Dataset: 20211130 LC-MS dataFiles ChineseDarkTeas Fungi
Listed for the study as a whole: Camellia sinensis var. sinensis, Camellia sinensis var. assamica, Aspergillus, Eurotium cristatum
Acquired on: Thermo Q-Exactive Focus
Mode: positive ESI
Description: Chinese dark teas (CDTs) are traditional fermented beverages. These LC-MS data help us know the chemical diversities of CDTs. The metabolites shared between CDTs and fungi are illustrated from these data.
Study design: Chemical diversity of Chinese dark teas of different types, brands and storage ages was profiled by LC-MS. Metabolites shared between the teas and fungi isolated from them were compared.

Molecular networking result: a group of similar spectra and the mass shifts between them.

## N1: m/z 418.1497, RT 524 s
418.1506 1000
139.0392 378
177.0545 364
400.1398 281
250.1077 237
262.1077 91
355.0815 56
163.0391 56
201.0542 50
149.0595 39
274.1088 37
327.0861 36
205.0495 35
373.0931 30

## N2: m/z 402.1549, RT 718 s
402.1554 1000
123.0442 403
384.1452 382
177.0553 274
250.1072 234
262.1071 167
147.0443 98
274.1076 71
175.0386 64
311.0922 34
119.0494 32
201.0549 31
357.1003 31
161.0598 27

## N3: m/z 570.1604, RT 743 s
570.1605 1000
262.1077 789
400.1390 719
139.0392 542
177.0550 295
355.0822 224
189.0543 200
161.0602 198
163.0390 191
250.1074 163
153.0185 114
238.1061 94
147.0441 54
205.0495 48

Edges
N1 - N2: 15.9948 (+O)
N3 - N1: 152.0107 (+C7H4O4)

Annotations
N1: C21H23NO8, [M+H]+: N-ethyl-2-pyrrolidinone substituted flavan-3-ols (three hydroxy groups on B-ring) or an isomer (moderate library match). CCN1C(=O)CCC1c1c(O)cc(O)c2c1OC(c1cc(O)c(O)c(O)c1)C(O)C2
N2: Tentative: Puerins I-IV (C21H23NO7, [M+H]+), CCN1C(=O)CCC1c1c(O)cc(O)c2c1OC(c1ccc(O)c(O)c1)C(O)C2, or a close isomer.
N3: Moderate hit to Purines V-VIII gallate, CCN1C(=O)CCC1c1c(O)cc(O)c2c1OC(c1cc(O)c(O)c(O)c1)C(OC(=O)c1cc(O)c(O)c(O)c1)C2; C28H27NO12 as [M+H]+. The formula is firmer than the structure.
